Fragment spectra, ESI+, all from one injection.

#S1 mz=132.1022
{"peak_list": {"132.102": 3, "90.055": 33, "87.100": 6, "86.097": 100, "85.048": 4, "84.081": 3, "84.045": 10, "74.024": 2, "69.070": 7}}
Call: Fragment formulas: 90.055 C3H8NO2+, 86.097 C5H12N+, 84.045 C4H6NO+, 69.070 C5H9+. Ion formula C6H14NO2+; adduct and structure open. Estimated probability 1.00. RT 1.2 min.

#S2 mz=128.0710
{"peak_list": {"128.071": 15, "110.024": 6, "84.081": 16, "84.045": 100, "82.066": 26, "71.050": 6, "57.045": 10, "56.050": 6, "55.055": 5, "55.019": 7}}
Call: Ion formula C6H10NO2+; adduct and structure open. Estimated probability 1.00. RT 1.2 min.

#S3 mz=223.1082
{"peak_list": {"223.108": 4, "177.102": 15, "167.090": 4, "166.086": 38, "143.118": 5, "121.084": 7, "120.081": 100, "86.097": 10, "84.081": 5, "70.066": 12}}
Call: [M+H]+ of C11H14N2O3. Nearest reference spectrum Glycyl-L-phenylalanine, NCC(=O)NC(Cc1ccccc1)C(=O)O; the fit is partial, so an isomer is as likely. RT 1.3 min.

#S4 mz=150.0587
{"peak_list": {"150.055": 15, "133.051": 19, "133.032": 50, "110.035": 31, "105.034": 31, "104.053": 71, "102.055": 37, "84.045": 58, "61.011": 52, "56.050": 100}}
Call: Assigned ions: 104.053 C4H10NS+, 56.050 C3H6N+. Ion formula C5H12NO2S+; adduct and structure open. Class: Carboxylic acids and derivatives. Estimated probability 1.00. RT 1.3 min.

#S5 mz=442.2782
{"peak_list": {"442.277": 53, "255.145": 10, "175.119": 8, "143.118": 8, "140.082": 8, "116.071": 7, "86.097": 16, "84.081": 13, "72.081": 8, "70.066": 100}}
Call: Peaks explained: 255.145 C11H19N4O3+, 140.082 C6H10N3O+, 86.097 C5H12N+, 84.081 C5H10N+, 72.081 C4H10N+, 70.066 C4H8N+. Ion C19H36N7O5+, likely [M+H]+ of C19H35N7O5; structure open. Class: Polypeptides. Estimated probability 0.98. RT 1.5 min.

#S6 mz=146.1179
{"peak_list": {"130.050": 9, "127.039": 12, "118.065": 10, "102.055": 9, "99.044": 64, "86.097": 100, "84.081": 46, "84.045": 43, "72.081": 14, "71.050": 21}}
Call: Ion formula C7H16NO2+; adduct and structure open. Estimated probability 0.99. RT 1.5 min.

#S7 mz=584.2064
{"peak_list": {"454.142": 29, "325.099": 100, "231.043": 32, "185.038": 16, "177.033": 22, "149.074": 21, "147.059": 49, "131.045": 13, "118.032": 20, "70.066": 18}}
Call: Ion C21H38N5O10S2+, likely [M+H]+ of C21H37N5O10S2; structure open. Estimated probability 0.95. RT 1.5 min.
Structure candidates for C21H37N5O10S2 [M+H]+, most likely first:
- CC(C)(CO)C(O)C(=O)NCCC(=O)NCCSSCC(NC(=O)CCC(N)C(=O)O)C(=O)NCC(=O)O (in silico), p=0.23
- not listed, p=0.77

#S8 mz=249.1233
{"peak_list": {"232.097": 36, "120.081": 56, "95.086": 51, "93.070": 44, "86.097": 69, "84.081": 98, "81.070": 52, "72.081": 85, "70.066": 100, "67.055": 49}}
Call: Tentative composition C13H17N2O3+. Estimated probability 0.59. RT 1.5 min.

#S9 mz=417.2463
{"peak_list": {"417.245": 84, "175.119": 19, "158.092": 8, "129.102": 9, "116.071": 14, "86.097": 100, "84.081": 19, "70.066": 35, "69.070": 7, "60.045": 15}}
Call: Ion C17H33N6O6+, likely [M+H]+ of C17H32N6O6; structure open. Class: Polypeptides. Estimated probability 0.99. RT 1.5 min.

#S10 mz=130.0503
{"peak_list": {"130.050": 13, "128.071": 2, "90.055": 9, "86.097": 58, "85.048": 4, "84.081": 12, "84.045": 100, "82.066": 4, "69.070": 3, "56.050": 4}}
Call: Ion formula C5H8NO3+; adduct and structure open. Class: Carboxylic acids and derivatives. May be an in-source fragment. Estimated probability 1.00. RT 1.7 min.

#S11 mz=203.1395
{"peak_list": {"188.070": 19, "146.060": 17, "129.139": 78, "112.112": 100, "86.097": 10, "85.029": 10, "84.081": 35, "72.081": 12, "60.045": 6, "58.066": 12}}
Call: Assigned ions: 129.139 C7H17N2+, 112.112 C7H14N+, 84.081 C5H10N+, 72.081 C4H10N+. Ion formula C9H19N2O3+; adduct and structure open. Estimated probability 1.00. RT 1.7 min.

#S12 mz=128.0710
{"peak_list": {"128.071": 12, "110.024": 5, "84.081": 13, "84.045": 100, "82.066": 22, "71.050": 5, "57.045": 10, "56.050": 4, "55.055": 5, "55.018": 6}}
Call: Level 3: related to the [M+H-H2O]+ ion of 5-aminopentanoate, NCCCCC(=O)O, with +CO (+27.9949 Da). That gives C6H10NO2+. The scaffold is a hypothesis. RT 1.8 min.

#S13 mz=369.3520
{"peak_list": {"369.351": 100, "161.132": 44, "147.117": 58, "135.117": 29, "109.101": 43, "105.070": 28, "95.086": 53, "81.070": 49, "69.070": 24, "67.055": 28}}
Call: Formula only (level 4): ion C27H45+; adduct uncertain. RT 1.8 min.

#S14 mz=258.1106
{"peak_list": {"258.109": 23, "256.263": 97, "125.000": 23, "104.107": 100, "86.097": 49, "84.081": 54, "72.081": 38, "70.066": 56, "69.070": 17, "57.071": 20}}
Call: Fragments: 104.107 C5H14NO+, 86.097 C5H12N+, 84.081 C5H10N+, 70.066 C4H8N+. Ion formula C8H21NO6P+; adduct and structure open. Estimated probability 0.92. RT 1.8 min.

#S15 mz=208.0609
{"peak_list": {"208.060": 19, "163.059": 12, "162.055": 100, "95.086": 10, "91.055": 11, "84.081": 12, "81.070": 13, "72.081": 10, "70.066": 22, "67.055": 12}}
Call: Ion C10H10NO4+, likely [M+H]+ of C10H9NO4; structure open. Estimated probability 0.91. RT 1.9 min.
Structure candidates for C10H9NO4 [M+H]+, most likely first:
- 2-(6-hydroxy-2-oxo-1,3-dihydroindol-3-yl)acetic acid, O=C(O)CC1C(=O)Nc2cc(O)ccc21, p=0.23
- 2-(5-hydroxy-2-oxo-1,3-dihydroindol-3-yl)acetic acid, O=C(O)CC1C(=O)Nc2ccc(O)cc21 (in silico), p=0.08
- not listed, p=0.69

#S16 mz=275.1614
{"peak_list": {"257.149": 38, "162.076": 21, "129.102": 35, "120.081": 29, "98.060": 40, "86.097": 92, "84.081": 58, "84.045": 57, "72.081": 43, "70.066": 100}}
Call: Main product ions: 86.097 C5H12N+, 70.066 C4H8N+. Ion C12H23N2O5+, likely [M+H]+ of C12H22N2O5; structure open. Class: Carboxylic acids and derivatives. Estimated probability 0.97. RT 2.1 min.

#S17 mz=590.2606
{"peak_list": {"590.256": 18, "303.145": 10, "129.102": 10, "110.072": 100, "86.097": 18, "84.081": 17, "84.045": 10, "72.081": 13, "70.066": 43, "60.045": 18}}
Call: Ion C26H36N7O9+, likely [M+H]+ of C26H35N7O9; structure open. Class: Polypeptides. Estimated probability 0.93. RT 2.2 min.
Structure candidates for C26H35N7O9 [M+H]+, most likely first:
- CC(NC(=O)C(NC(=O)C(N)CC(=O)O)C(C)O)C(=O)NC(Cc1cnc[nH]1)C(=O)NC(Cc1ccccc1)C(=O)O (in silico), p=0.04
- CC(NC(=O)C(CCC(=O)O)NC(=O)C(N)CO)C(=O)NC(Cc1cnc[nH]1)C(=O)NC(Cc1ccccc1)C(=O)O (in silico), p=0.03
- CC(NC(=O)C(CO)NC(=O)C(N)CCC(=O)O)C(=O)NC(Cc1cnc[nH]1)C(=O)NC(Cc1ccccc1)C(=O)O (in silico), p=0.03
- not listed, p=0.90

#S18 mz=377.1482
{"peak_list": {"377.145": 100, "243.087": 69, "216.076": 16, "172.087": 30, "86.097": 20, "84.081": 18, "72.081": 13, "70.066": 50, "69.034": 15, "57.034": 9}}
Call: Level 3: C17H20N4O6 | [M+H]+ | Riboflavin or isomer | Cc1cc2nc3c(=O)[nH]c(=O)nc-3n(CC(O)C(O)C(O)CO)c2cc1C. RT 2.2 min.

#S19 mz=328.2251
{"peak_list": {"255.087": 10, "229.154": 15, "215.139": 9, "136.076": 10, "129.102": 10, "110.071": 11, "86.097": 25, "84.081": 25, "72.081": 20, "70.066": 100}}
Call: Ion C16H30N3O4+, likely [M+H]+ of C16H29N3O4; structure open. Estimated probability 0.97. RT 2.2 min.

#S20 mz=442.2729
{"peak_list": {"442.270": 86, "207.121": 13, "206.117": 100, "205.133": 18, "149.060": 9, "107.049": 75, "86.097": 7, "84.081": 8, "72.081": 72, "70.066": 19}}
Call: Main product ions: 206.117 C12H16NO2+, 107.049 C7H7O+. Ion C25H36N3O4+, likely [M+H]+ of C25H35N3O4; structure open. Estimated probability 0.98. RT 2.3 min.
Structure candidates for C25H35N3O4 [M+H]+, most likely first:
- NCCCCN(CCCNC(=O)CCc1ccc(O)cc1)C(=O)CCc1ccc(O)cc1 (in silico), p=0.17
- O=C(CCc1ccc(O)cc1)NCCCCNCCCNC(=O)CCc1ccc(O)cc1 (in silico), p=0.03
- not listed, p=0.80

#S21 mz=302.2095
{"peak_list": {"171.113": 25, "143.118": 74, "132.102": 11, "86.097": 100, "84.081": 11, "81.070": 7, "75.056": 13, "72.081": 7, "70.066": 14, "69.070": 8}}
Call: Peaks explained: 171.113 C8H15N2O2+, 143.118 C7H15N2O+, 86.097 C5H12N+, 70.066 C4H8N+. Ion C14H28N3O4+, likely [M+H]+ of C14H27N3O4; structure open. Estimated probability 0.97. RT 2.3 min.
Structure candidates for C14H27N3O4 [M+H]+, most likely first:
- Gly-Ile-Ile, CCC(C)C(NC(=O)C(NC(=O)CN)C(C)CC)C(=O)O, p=0.17
- Gly-Leu-Ile, CCC(C)C(NC(=O)C(CC(C)C)NC(=O)CN)C(=O)O, p=0.05
- Gly-Ile-Leu, CCC(C)C(NC(=O)CN)C(=O)NC(CC(C)C)C(=O)O, p=0.04
- not listed, p=0.74

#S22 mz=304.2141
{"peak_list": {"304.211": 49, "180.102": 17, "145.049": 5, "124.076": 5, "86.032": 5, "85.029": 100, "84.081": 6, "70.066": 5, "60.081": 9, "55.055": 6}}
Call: Ion formula C15H30NO5+; adduct and structure open. Class: Fatty Acyls. Estimated probability 1.00. RT 2.4 min.

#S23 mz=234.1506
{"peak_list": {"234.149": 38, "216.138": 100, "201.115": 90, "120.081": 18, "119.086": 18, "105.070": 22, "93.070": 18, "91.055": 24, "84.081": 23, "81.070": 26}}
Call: Ion formula C14H20NO2+; adduct and structure open. Estimated probability 0.92. RT 2.4 min.

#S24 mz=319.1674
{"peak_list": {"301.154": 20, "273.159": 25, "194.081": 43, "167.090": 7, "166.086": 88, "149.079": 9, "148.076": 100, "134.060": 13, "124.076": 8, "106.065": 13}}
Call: Ion C17H23N2O4+, likely [M+H]+ of C17H22N2O4; structure open. Estimated probability 0.91. RT 2.4 min.

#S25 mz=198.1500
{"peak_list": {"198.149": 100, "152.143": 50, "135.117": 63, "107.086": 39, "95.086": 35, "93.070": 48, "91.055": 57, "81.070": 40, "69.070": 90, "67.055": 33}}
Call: Ion formula C11H20NO2+; adduct and structure open. Estimated probability 1.00. RT 2.5 min.
Structure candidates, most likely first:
- azacyclododecane-2,12-dione, O=C1CCCCCCCCCC(=O)N1 as [M+H]+, p=0.09
- 11-amino-11-oxoundecanoic acid, NC(=O)CCCCCCCCCC(=O)O as [M+H-H2O]+ (in silico), p=0.03
- not listed, p=0.88

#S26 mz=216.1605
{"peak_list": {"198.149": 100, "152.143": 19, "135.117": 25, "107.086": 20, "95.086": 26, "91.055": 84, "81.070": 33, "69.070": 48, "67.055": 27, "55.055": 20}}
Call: Fragments: 198.149 C11H20NO2+, 91.055 C7H7+, 69.070 C5H9+. Ion formula C11H22NO3+; adduct and structure open. Estimated probability 0.92. RT 2.5 min.

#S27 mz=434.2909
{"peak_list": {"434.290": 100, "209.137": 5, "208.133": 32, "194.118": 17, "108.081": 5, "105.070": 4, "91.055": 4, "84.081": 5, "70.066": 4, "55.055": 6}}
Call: Fragment formulas: 208.133 C12H18NO2+, 194.118 C11H16NO2+, 55.055 C4H7+. Tentative composition C25H40NO5+. Estimated probability 0.69. RT 2.5 min.

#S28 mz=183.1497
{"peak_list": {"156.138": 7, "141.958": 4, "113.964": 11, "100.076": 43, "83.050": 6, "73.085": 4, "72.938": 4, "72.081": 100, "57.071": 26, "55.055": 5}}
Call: Fragment formulas: 100.076 C5H10NO+, 72.081 C4H10N+, 57.071 C4H9+. Ion formula C10H19N2O+; adduct and structure open. Estimated probability 1.00. RT 2.5 min.

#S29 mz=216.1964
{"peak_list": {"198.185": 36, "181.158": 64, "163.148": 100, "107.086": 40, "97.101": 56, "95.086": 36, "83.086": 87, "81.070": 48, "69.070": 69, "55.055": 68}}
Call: Ion formula C12H26NO2+; adduct and structure open. Class: Fatty Acyls. Estimated probability 1.00. RT 2.5 min.

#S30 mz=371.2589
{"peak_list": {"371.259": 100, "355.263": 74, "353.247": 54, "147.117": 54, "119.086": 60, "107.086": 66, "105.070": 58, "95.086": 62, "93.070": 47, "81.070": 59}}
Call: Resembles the [M+H-2H2O]+ spectrum of cholic acid (CC(CCC(=O)O)C1CCC2C3C(O)CC4CC(O)CCC4(C)C3CC(O)C12C, m/z 373.2737); the precursor differs by -H2. Ion formula C24H35O3+. The link is tentative. RT 2.6 min.

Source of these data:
Organism: Mus musculus
Instrument: Q Exactive Plus
Material: large intestine tissue
Treatment: carnitine
Intestine segment position: C
Time: 10 days of treatment
Health: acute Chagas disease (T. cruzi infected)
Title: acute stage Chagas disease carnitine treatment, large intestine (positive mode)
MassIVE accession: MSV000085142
